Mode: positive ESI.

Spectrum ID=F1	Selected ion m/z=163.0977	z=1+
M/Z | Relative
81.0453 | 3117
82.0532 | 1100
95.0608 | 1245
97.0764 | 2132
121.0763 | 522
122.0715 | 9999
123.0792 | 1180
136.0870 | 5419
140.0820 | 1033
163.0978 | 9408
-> The ion is C8H11N4+. (p = 1.00). Elutes at 738 s.
Peak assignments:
81.0453 C4H5N2+
95.0608 C5H7N2+
97.0764 C5H9N2+
121.0763 C7H9N2+
122.0715 C6H8N3+
123.0792 C6H9N3+•
136.0870 C7H10N3+
163.0978 C8H11N4+ (precursor)

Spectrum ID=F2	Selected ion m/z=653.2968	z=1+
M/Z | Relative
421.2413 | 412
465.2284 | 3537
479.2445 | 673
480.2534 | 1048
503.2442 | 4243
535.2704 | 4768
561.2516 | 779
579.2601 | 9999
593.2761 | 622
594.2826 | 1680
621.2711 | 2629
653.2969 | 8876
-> Likely formula C37H40N4O7 ([M+H]+, ion C37H41N4O7+). Likely class: Tetrapyrroles and derivatives. (p = 0.96). Elutes at 703 s.
Ranked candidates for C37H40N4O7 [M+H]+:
C=Cc1c(C)c2cc3nc(c4c5nc(cc6[nH]c(cc1[nH]2)c(C)c6CC)C(C)=C5C(=O)OC4(OC)C(=O)OC)C(CCC(=O)OC)C3C: 30%
C=Cc1c2[nH]c(c1C)C=C1N=C(C(=C(O)C(=O)OC)C3=NC(=CC4=NC(=C2)C(C)=C4CC)C(C)=C3C(=O)OC)C(CCC(=O)OC)C1C: 24%
CCC1=C(C=O)c2cc3[nH]c(cc4nc(c5c6[nH]c(cc1n2)c(C)c6C(=O)C5(OC)C(=O)OC)C(CCC(=O)OC)C4C)c(C)c3CC (in silico): 3%
other: 43%
Peak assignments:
480.2534 C32H34NO3+
579.2601 C34H35N4O5+
593.2761 C35H37N4O5+
594.2826 C35H38N4O5+•
621.2711 C36H37N4O6+
653.2969 C37H41N4O7+ (precursor)

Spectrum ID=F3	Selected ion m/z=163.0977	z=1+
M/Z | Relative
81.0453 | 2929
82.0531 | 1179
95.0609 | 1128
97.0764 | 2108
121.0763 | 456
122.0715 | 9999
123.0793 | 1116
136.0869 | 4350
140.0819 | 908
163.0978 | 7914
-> The ion is C8H11N4+. (p = 1.00). Elutes at 704 s.
Peak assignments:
81.0453 C4H5N2+
95.0609 C5H7N2+
97.0764 C5H9N2+
121.0763 C7H9N2+
122.0715 C6H8N3+
123.0793 C6H9N3+•
136.0869 C7H10N3+
163.0978 C8H11N4+ (precursor)

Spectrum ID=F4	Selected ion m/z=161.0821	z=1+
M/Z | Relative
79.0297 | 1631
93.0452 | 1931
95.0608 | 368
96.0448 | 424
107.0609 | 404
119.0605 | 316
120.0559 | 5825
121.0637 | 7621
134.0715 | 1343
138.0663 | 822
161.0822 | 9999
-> The ion is C8H9N4+. (p = 1.00). Elutes at 737 s.
Peak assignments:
79.0297 C4H3N2+
93.0452 C5H5N2+
95.0608 C5H7N2+
107.0609 C6H7N2+
119.0605 C7H7N2+
120.0559 C6H6N3+
121.0637 C6H7N3+•
134.0715 C7H8N3+
161.0822 C8H9N4+ (precursor)

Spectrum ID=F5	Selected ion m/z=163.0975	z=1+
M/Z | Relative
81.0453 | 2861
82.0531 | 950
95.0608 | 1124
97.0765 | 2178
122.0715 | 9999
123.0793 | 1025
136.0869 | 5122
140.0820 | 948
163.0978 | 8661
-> The ion is C8H11N4+. (p = 1.00). Elutes at 744 s.
Peak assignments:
81.0453 C4H5N2+
95.0608 C5H7N2+
97.0765 C5H9N2+
122.0715 C6H8N3+
123.0793 C6H9N3+•
136.0869 C7H10N3+
163.0978 C8H11N4+ (precursor)

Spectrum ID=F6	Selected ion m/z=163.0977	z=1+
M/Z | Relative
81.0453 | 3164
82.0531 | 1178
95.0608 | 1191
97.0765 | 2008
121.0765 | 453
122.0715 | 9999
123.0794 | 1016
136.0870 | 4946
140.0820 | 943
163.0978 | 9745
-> The ion is C8H11N4+. (p = 1.00). Elutes at 710 s.
Peak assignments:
81.0453 C4H5N2+
95.0608 C5H7N2+
97.0765 C5H9N2+
121.0765 C7H9N2+
122.0715 C6H8N3+
123.0794 C6H9N3+•
136.0870 C7H10N3+
163.0978 C8H11N4+ (precursor)

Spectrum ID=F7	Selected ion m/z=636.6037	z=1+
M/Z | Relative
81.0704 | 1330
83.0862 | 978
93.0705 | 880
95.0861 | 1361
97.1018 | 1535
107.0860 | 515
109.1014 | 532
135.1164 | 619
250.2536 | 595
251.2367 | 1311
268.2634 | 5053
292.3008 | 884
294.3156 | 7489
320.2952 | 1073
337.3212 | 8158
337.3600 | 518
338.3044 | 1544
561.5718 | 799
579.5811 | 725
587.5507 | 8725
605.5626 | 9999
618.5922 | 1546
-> Level 4: C39H77N3O3 | [M+H]+. Elutes at 736 s.
Peak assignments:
81.0704 C6H9+
83.0862 C6H11+
93.0705 C7H9+
95.0861 C7H11+
97.1018 C7H13+
107.0860 C8H11+
109.1014 C8H13+
135.1164 C10H15+
250.2536 C17H32N+
251.2367 C17H31O+
268.2634 C17H34NO+
292.3008 C20H38N+
294.3156 C20H40N+
320.2952 C21H38NO+
337.3212 C21H41N2O+
561.5718 C37H73N2O+
587.5507 C38H71N2O2+
605.5626 C38H73N2O3+
618.5922 C39H76N3O2+

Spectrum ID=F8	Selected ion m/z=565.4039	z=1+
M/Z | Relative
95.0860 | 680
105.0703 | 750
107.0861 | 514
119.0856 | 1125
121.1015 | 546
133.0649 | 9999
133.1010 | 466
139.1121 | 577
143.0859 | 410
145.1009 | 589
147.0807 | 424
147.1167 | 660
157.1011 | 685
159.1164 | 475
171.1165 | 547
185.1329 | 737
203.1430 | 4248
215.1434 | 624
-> [M+H]+, C40H52O2, CC(C=CC=C(C)C=CC1=C(C)C(=O)CCC1(C)C)=CC=CC=C(C)C=CC=C(C)C=CC1=C(C)C(=O)CCC1(C)C, Canthaxanthin (Euglenanone) [level 2]. Elutes at 734 s.
Peak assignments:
95.0860 C7H11+
105.0703 C8H9+
107.0861 C8H11+
119.0856 C9H11+
121.1015 C9H13+
133.0649 C9H9O+
133.1010 C10H13+
139.1121 C9H15O+ (piece *C1=C(C)C(=O)CCC1(C)C)
143.0859 C11H11+
145.1009 C11H13+
147.0807 C10H11O+
147.1167 C11H15+
157.1011 C12H13+
159.1164 C12H15+
171.1165 C13H15+
185.1329 C14H17+
203.1430 C14H19O+ (piece *C=C(C)C=CC1=C(C)C(=O)CCC1(C)C)
215.1434 C15H19O+

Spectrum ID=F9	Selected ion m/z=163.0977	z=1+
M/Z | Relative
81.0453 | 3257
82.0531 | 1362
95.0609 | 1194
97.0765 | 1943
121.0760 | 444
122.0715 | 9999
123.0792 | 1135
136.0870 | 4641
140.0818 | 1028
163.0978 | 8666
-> The ion is C8H11N4+. (p = 1.00). Elutes at 716 s.
Peak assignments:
81.0453 C4H5N2+
95.0609 C5H7N2+
97.0765 C5H9N2+
121.0760 C7H9N2+
122.0715 C6H8N3+
123.0792 C6H9N3+•
136.0870 C7H10N3+
163.0978 C8H11N4+ (precursor)

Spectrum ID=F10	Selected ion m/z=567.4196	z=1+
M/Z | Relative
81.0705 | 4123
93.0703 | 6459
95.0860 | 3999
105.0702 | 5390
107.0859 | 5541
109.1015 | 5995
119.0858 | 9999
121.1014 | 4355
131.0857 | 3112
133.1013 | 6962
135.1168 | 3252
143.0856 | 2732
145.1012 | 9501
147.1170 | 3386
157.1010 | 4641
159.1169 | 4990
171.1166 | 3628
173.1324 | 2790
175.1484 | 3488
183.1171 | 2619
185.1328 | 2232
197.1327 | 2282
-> The ion is C40H55O2+. Likely class: Prenol lipids. (p = 1.00). Elutes at 697 s.
Peak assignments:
81.0705 C6H9+
93.0703 C7H9+
95.0860 C7H11+
105.0702 C8H9+
107.0859 C8H11+
109.1015 C8H13+
119.0858 C9H11+
121.1014 C9H13+
131.0857 C10H11+
133.1013 C10H13+
135.1168 C10H15+
143.0856 C11H11+
145.1012 C11H13+
147.1170 C11H15+
157.1010 C12H13+
159.1169 C12H15+
171.1166 C13H15+
173.1324 C13H17+
175.1484 C13H19+
183.1171 C14H15+
185.1328 C14H17+
197.1327 C15H17+

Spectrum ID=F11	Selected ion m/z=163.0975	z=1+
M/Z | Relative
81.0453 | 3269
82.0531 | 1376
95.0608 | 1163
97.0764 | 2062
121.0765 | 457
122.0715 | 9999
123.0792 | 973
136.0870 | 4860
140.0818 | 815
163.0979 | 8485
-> The ion is C8H11N4+. (p = 1.00). Elutes at 732 s.
Peak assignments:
81.0453 C4H5N2+
95.0608 C5H7N2+
97.0764 C5H9N2+
121.0765 C7H9N2+
122.0715 C6H8N3+
136.0870 C7H10N3+
163.0979 C8H11N4+ (precursor)

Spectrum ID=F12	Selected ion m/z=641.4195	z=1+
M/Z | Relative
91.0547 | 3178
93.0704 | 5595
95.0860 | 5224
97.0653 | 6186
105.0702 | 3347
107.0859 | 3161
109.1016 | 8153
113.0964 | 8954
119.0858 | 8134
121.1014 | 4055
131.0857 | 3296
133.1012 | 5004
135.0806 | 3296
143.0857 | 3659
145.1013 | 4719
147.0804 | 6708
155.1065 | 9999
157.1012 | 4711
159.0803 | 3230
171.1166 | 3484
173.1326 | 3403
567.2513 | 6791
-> The ion is C42H57O5+. Likely class: Prenol lipids. (p = 0.97). Elutes at 681 s.
Peak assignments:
91.0547 C7H7+
93.0704 C7H9+
95.0860 C7H11+
97.0653 C6H9O+
105.0702 C8H9+
107.0859 C8H11+
109.1016 C8H13+
113.0964 C7H13O+
119.0858 C9H11+
121.1014 C9H13+
131.0857 C10H11+
133.1012 C10H13+
135.0806 C9H11O+
143.0857 C11H11+
145.1013 C11H13+
147.0804 C10H11O+
155.1065 C9H15O2+
157.1012 C12H13+
159.0803 C11H11O+
171.1166 C13H15+
173.1326 C13H17+

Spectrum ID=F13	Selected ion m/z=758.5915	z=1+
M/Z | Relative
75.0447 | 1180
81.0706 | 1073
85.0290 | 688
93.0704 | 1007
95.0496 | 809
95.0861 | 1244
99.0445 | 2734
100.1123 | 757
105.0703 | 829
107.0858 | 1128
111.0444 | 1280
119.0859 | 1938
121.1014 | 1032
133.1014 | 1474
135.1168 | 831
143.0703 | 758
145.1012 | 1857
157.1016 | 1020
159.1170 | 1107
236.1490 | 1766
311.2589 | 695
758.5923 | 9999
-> Level 3: DGTS 36:5 | C46H79NO7 | [M+H]+. Sum composition; the individual chains are not resolved. Elutes at 691 s.
Peak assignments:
75.0447 C3H7O2+
81.0706 C6H9+
85.0290 C4H5O2+
93.0704 C7H9+
95.0496 C6H7O+
95.0861 C7H11+
99.0445 C5H7O2+
100.1123 C6H14N+
105.0703 C8H9+
107.0858 C8H11+
111.0444 C6H7O2+
119.0859 C9H11+
121.1014 C9H13+
133.1014 C10H13+
135.1168 C10H15+
143.0703 C7H11O3+
145.1012 C11H13+
157.1016 C12H13+
159.1170 C12H15+
236.1490 C10H22NO5+
311.2589 C19H35O3+
758.5923 C46H80NO7+ (precursor)

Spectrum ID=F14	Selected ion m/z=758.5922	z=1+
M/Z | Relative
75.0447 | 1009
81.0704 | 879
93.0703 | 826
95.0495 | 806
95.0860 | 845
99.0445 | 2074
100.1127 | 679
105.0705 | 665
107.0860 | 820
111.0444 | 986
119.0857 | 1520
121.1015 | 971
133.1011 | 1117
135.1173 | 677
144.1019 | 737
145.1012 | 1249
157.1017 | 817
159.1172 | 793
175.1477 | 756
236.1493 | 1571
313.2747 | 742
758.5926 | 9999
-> Level 3: DGTS 36:5 | C46H79NO7 | [M+H]+. Elutes at 698 s.
Peak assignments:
75.0447 C3H7O2+
81.0704 C6H9+
93.0703 C7H9+
95.0495 C6H7O+
95.0860 C7H11+
99.0445 C5H7O2+
100.1127 C6H14N+
105.0705 C8H9+
107.0860 C8H11+
111.0444 C6H7O2+
119.0857 C9H11+
121.1015 C9H13+
133.1011 C10H13+
135.1173 C10H15+
144.1019 C7H14NO2+
145.1012 C11H13+
157.1017 C12H13+
159.1172 C12H15+
175.1477 C13H19+
236.1493 C10H22NO5+
313.2747 C19H37O3+
758.5926 C46H80NO7+ (precursor)

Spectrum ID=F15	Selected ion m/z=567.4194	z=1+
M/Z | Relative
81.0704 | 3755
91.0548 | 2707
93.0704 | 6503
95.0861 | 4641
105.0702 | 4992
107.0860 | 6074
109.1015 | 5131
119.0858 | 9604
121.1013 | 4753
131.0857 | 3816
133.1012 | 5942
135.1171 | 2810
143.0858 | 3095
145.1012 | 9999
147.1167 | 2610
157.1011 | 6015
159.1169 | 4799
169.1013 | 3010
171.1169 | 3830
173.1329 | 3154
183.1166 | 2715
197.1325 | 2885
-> The ion is C40H55O2+. Likely class: Prenol lipids. (p = 1.00). Elutes at 690 s.
Peak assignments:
81.0704 C6H9+
91.0548 C7H7+
93.0704 C7H9+
95.0861 C7H11+
105.0702 C8H9+
107.0860 C8H11+
109.1015 C8H13+
119.0858 C9H11+
121.1013 C9H13+
131.0857 C10H11+
133.1012 C10H13+
135.1171 C10H15+
143.0858 C11H11+
145.1012 C11H13+
147.1167 C11H15+
157.1011 C12H13+
159.1169 C12H15+
169.1013 C13H13+
171.1169 C13H15+
173.1329 C13H17+
183.1166 C14H15+
197.1325 C15H17+

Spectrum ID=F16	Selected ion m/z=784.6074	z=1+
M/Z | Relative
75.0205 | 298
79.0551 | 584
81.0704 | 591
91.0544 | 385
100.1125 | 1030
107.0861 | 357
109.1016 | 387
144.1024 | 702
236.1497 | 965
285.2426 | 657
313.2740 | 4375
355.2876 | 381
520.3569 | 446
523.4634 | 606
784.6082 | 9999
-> DGTS or DGTA betaine lipid; DGTS 38:6; C48H81NO7; [M+H]+. Elutes at 722 s.
Peak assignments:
79.0551 C6H7+
81.0704 C6H9+
91.0544 C7H7+
100.1125 C6H14N+
107.0861 C8H11+
109.1016 C8H13+
144.1024 C7H14NO2+
236.1497 C10H22NO5+
285.2426 C17H33O3+
313.2740 C19H37O3+
784.6082 C48H82NO7+ (precursor)

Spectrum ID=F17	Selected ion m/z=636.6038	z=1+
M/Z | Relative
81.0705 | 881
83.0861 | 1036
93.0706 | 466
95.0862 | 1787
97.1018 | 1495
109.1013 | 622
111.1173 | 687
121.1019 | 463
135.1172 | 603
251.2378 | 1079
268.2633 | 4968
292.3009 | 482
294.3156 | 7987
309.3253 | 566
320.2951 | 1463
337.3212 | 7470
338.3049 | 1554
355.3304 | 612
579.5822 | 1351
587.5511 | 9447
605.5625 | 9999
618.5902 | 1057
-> Best formula C39H77N3O3 as [M+H]+; not identified further. Elutes at 729 s.
Peak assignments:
81.0705 C6H9+
83.0861 C6H11+
93.0706 C7H9+
95.0862 C7H11+
97.1018 C7H13+
109.1013 C8H13+
111.1173 C8H15+
121.1019 C9H13+
135.1172 C10H15+
251.2378 C17H31O+
268.2633 C17H34NO+
292.3009 C20H38N+
294.3156 C20H40N+
320.2951 C21H38NO+
337.3212 C21H41N2O+
338.3049 C21H40NO2+
579.5822 C37H75N2O2+
587.5511 C38H71N2O2+
605.5625 C38H73N2O3+

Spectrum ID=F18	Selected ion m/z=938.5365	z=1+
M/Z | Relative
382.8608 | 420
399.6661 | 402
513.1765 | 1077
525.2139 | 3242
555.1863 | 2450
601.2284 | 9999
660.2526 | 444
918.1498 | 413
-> No annotation. Elutes at 743 s.

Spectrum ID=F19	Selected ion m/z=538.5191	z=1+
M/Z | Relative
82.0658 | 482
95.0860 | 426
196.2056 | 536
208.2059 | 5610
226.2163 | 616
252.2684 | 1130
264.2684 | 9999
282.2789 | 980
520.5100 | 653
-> Fragments are those of a ceramide. Mass fits Cer 34:1;O2, C34H67NO3, as [M+H]+. Elutes at 699 s.
Peak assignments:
82.0658 C5H8N+
95.0860 C7H11+
196.2056 C13H26N+
208.2059 C14H26N+
226.2163 C14H28NO+
252.2684 C17H34N+
264.2684 C18H34N+
282.2789 C18H36NO+
520.5100 C34H66NO2+

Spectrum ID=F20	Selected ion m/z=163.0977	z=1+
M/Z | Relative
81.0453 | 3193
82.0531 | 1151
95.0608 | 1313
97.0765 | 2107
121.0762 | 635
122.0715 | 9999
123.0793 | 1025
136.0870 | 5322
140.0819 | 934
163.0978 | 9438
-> The ion is C8H11N4+. (p = 1.00). Elutes at 751 s.
Peak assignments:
81.0453 C4H5N2+
95.0608 C5H7N2+
97.0765 C5H9N2+
121.0762 C7H9N2+
122.0715 C6H8N3+
123.0793 C6H9N3+•
136.0870 C7H10N3+
163.0978 C8H11N4+ (precursor)

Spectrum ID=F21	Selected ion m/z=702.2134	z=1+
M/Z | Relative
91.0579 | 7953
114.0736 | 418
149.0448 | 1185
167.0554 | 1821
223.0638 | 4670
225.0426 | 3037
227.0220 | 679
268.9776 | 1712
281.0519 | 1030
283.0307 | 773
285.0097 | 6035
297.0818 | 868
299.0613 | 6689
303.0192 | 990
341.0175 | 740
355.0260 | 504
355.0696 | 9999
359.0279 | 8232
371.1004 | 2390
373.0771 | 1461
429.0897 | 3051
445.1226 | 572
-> No confident match or formula. Elutes at 711 s.

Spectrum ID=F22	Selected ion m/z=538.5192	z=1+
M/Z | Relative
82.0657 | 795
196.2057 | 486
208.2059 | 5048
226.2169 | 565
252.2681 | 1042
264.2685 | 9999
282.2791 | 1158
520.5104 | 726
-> Level 3: Cer 34:1;O2 | C34H67NO3 | [M+H]+. Elutes at 705 s.
Peak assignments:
82.0657 C5H8N+
196.2057 C13H26N+
208.2059 C14H26N+
226.2169 C14H28NO+
252.2681 C17H34N+
264.2685 C18H34N+
282.2791 C18H36NO+
520.5104 C34H66NO2+

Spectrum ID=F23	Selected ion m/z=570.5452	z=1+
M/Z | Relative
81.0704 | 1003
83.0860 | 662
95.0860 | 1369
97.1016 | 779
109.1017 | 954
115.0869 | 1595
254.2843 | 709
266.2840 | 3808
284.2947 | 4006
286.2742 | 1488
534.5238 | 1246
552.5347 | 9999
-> Likely formula C35H71NO4 ([M+H]+, ion C35H72NO4+). (p = 0.97). Elutes at 680 s.
Peak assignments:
81.0704 C6H9+
83.0860 C6H11+
95.0860 C7H11+
97.1016 C7H13+
109.1017 C8H13+
254.2843 C17H36N+
266.2840 C18H36N+
284.2947 C18H38NO+
286.2742 C17H36NO2+
534.5238 C35H68NO2+
552.5347 C35H70NO3+

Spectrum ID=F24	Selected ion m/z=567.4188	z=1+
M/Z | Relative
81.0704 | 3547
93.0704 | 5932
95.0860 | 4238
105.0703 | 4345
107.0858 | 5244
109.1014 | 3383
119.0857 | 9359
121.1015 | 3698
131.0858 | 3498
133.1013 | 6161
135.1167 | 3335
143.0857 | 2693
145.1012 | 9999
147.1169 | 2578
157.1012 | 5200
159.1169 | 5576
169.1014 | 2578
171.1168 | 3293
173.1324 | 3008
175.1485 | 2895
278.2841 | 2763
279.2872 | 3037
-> The ion is C40H55O2+. Likely class: Prenol lipids. (p = 1.00). Elutes at 683 s.
Peak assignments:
81.0704 C6H9+
93.0704 C7H9+
95.0860 C7H11+
105.0703 C8H9+
107.0858 C8H11+
109.1014 C8H13+
119.0857 C9H11+
121.1015 C9H13+
131.0858 C10H11+
133.1013 C10H13+
135.1167 C10H15+
143.0857 C11H11+
145.1012 C11H13+
147.1169 C11H15+
157.1012 C12H13+
159.1169 C12H15+
169.1014 C13H13+
171.1168 C13H15+
173.1324 C13H17+
175.1485 C13H19+

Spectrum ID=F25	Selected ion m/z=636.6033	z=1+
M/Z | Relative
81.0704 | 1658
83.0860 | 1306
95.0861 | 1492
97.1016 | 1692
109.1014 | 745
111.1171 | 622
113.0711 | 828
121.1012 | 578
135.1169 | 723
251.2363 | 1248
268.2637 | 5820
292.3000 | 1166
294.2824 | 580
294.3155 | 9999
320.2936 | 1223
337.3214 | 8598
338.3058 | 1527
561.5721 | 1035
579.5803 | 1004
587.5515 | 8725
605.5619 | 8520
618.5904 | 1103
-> C39H78N3O3+ fits the precursor and fragments; [M+H]+ of C39H77N3O3. Structure not assigned. Elutes at 741 s.
Peak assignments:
81.0704 C6H9+
83.0860 C6H11+
95.0861 C7H11+
97.1016 C7H13+
109.1014 C8H13+
111.1171 C8H15+
113.0711 C5H9N2O+
121.1012 C9H13+
135.1169 C10H15+
268.2637 C17H34NO+
292.3000 C20H38N+
294.3155 C20H40N+
337.3214 C21H41N2O+
338.3058 C21H40NO2+
561.5721 C37H73N2O+
587.5515 C38H71N2O2+
605.5619 C38H73N2O3+

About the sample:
Source given for the study: environmental samples
Acquired on: Q Exactive
Preparation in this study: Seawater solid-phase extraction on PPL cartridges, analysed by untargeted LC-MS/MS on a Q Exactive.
Sample metadata: material: coastal sea water DOM; extract: PPL solid-phase extraction
Study: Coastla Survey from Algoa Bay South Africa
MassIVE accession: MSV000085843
